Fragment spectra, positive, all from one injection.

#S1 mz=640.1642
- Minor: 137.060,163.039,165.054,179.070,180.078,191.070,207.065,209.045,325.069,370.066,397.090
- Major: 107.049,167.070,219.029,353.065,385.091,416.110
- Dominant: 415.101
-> Likely formula C31H26O14 ([M+NH4]+, ion C31H30NO14+). Confidence 0.93. Elutes at 300 s.
Annotated peaks: 107.049: C7H7O+; 137.060: C8H9O2+; 163.039: C9H7O3+; 165.054: C9H9O3+; 167.070: C9H11O3+; 179.070: C10H11O3+; 191.070: C11H11O3+; 207.065: C11H11O4+; 209.045: C10H9O5+; 219.029: C11H7O5+; 325.069: C18H13O6+; 353.065: C19H13O7+; 385.091: C20H17O8+; 397.090: C21H17O8+; 415.101: C21H19O9+; 416.110: C21H20O9+•

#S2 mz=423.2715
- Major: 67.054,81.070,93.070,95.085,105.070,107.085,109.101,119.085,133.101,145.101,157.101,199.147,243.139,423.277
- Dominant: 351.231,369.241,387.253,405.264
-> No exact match. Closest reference: 3-alpha-7-beta-12-keto, CC(CCC(=O)O)C1CCC2C3C(O)CC4CC(O)CCC4(C)C3CC(=O)C12C ([M+H]+ 407.2792), shifted by +15.9949 (+O). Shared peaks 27, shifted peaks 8. Likely C24H38O6, observed as [M+H]+. Probably an extra oxygen (hydroxylated or oxidized form); the site is not known. The link is tentative. Elutes at 314 s.
Annotated peaks: 81.070: C6H9+; 93.070: C7H9+; 95.085: C7H11+; 105.070: C8H9+; 107.085: C8H11+; 109.101: C8H13+; 119.085: C9H11+; 133.101: C10H13+; 145.101: C11H13+; 157.101: C12H13+; 199.147: C15H19+; 351.231: C24H31O2+; 369.241: C24H33O3+; 387.253: C24H35O4+; 405.264: C24H37O5+; 423.277: C24H39O6+ precursor

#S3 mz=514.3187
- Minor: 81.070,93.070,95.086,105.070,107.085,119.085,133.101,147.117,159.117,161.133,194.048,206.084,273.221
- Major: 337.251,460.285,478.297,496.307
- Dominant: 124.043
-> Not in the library, but it fragments like (((3a,7a,22S)-3,7,22-trihydroxy-24-oxocholan-24-yl)amino)ethanesulfonic acid (CC(CC(O)C(=O)NCCS(=O)(=O)O)C1CCC2C3C(O)CC4CC(O)CCC4(C)C3CCC12C) offset by -1.9793 = +CH2 -O. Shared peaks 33, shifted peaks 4. That gives C27H47NO6S ([M+H]+). The scaffold is a hypothesis. Elutes at 315 s.
Annotated peaks: 81.070: C6H9+; 93.070: C7H9+; 95.086: C7H11+; 105.070: C8H9+; 107.085: C8H11+; 119.085: C9H11+; 124.043: C3H10NO2S+; 133.101: C10H13+; 147.117: C11H15+; 159.117: C12H15+; 161.133: C12H17+; 194.048: C6H12NO4S+; 206.084: C8H16NO3S+; 337.251: C24H33O+

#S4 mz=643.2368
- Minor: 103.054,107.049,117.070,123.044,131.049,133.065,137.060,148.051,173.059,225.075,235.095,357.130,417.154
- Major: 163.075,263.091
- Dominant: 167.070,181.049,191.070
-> C33H38O13, [M+H]+: HDPP-syringaresinol or an isomer (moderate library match). COc1cc(C(=O)C(CO)Oc2c(OC)cc(C3OCC4C(c5cc(OC)c(O)c(OC)c5)OCC34)cc2OC)cc(OC)c1O. Elutes at 316 s.
Annotated peaks: 103.054: C8H7+; 107.049: C7H7O+; 123.044: C7H7O2+; 131.049: C9H7O+; 133.065: C9H9O+; 137.060: C8H9O2+; 163.075: C10H11O2+; 167.070: C9H11O3+; 173.059: C11H9O2+; 181.049: C9H9O4+; 191.070: C11H11O3+; 225.075: C11H13O5+; 263.091: C14H15O5+; 417.154: C22H25O8+

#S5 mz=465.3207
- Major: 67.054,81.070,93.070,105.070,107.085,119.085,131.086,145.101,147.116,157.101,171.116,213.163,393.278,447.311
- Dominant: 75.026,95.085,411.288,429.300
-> Ion formula C27H45O6+; adduct and structure open. Likely class: Steroids and steroid derivatives. Confidence 0.92. Elutes at 347 s.
Annotated peaks: 67.054: C5H7+; 81.070: C6H9+; 93.070: C7H9+; 95.085: C7H11+; 105.070: C8H9+; 107.085: C8H11+; 119.085: C9H11+; 131.086: C10H11+; 145.101: C11H13+; 147.116: C11H15+; 157.101: C12H13+; 171.116: C13H15+; 213.163: C16H21+; 393.278: C27H37O2+; 411.288: C27H39O3+; 429.300: C27H41O4+; 447.311: C27H43O5+

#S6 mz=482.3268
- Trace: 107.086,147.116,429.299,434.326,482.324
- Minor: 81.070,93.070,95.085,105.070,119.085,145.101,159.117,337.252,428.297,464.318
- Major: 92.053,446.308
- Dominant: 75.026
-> Level 3: C27H47NO4S | [M+H]+ | C1(C(C)CCC(=O)O)CCC2C3C(O)CC4CC(NCCSC)CCC4(C)C3CC(O)C12C or isomer. Elutes at 352 s.
Annotated peaks: 75.026: C3H7S+; 81.070: C6H9+; 92.053: C3H10NS+; 93.070: C7H9+; 95.085: C7H11+; 105.070: C8H9+; 107.086: C8H11+; 119.085: C9H11+; 145.101: C11H13+; 147.116: C11H15+; 159.117: C12H15+; 337.252: C24H33O+; 446.308: C27H44NO2S+; 464.318: C27H46NO3S+; 482.324: C27H48NO4S+ precursor

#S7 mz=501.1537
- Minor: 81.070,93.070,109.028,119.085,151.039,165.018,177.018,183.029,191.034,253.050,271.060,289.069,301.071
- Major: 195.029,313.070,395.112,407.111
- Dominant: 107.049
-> Likely formula C29H24O8 ([M+H]+, ion C29H25O8+). Confidence 0.92. Elutes at 360 s.
Chance of each structure for C29H24O8 [M+H]+: gericudranin D, O=C1c2c(O)c(Cc3ccc(O)cc3)c(O)c(Cc3ccc(O)cc3)c2OC(c2ccc(O)cc2)C1O (13%); other (87%)
Annotated peaks: 81.070: C6H9+; 93.070: C7H9+; 107.049: C7H7O+; 109.028: C6H5O2+; 119.085: C9H11+; 151.039: C8H7O3+; 165.018: C8H5O4+; 177.018: C9H5O4+; 183.029: C8H7O5+; 191.034: C10H7O4+; 195.029: C9H7O5+; 253.050: C15H9O4+; 271.060: C15H11O5+; 301.071: C16H13O6+; 313.070: C17H13O6+; 395.112: C22H19O7+; 407.111: C23H19O7+

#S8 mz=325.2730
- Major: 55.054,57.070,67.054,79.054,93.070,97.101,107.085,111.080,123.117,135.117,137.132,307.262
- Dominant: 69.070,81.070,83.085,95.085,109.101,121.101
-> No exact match. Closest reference: 8-hydroxy-8-(3-octyloxiran-2-yl)octanoic acid, CCCCCCCCC1OC1C(O)CCCCCCC(=O)O ([M+H-H2O]+ 297.2424), shifted by +28.0313 (+C2H4). (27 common, 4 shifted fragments) Ion formula C20H37O3+. Most simply C2H4 more (chain two carbons longer, or two methyls), position undetermined. The link is tentative. Elutes at 383 s.
Annotated peaks: 55.054: C4H7+; 57.070: C4H9+; 67.054: C5H7+; 69.070: C5H9+; 79.054: C6H7+; 81.070: C6H9+; 83.085: C6H11+; 93.070: C7H9+; 95.085: C7H11+; 97.101: C7H13+; 107.085: C8H11+; 109.101: C8H13+; 111.080: C7H11O+; 121.101: C9H13+; 123.117: C9H15+; 135.117: C10H15+; 137.132: C10H17+; 307.262: C20H35O2+

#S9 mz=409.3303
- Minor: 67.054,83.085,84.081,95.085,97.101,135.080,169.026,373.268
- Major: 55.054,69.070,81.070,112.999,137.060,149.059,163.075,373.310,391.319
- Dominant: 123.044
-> Likely formula C25H44O4 ([M+H]+, ion C25H45O4+). Likely class: Fatty Acyls. Confidence 0.95. Elutes at 446 s.
Annotated peaks: 55.054: C4H7+; 67.054: C5H7+; 69.070: C5H9+; 81.070: C6H9+; 83.085: C6H11+; 95.085: C7H11+; 97.101: C7H13+; 123.044: C7H7O2+; 135.080: C9H11O+; 137.060: C8H9O2+; 149.059: C9H9O2+; 163.075: C10H11O2+; 373.310: C25H41O2+; 391.319: C25H43O3+

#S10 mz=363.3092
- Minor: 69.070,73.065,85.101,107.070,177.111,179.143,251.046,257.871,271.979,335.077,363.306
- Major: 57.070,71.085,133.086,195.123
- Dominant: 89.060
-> Tentative: 3,6,9,12-Tetraoxatetracosan-1-ol (C20H42O5, [M+H]+), CCCCCCCCCCCCOCCOCCOCCOCCO, or a close isomer. The spectrum does not place double bonds or branches. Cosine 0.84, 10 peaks. Elutes at 490 s.
Annotated peaks: 57.070: C4H9+; 69.070: C5H9+; 71.085: C5H11+; 73.065: C4H9O+; 85.101: C6H13+; 107.070: C4H11O3+; 195.123: C8H19O5+; 363.306: C20H43O5+ precursor

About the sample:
Organism: Mus musculus
Acquired on: Q Exactive
Study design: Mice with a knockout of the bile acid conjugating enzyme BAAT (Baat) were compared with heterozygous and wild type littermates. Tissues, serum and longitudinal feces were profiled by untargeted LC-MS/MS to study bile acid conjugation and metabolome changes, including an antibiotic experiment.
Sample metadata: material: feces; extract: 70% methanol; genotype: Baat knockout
Dataset: BAAT knockout mouse metabolome
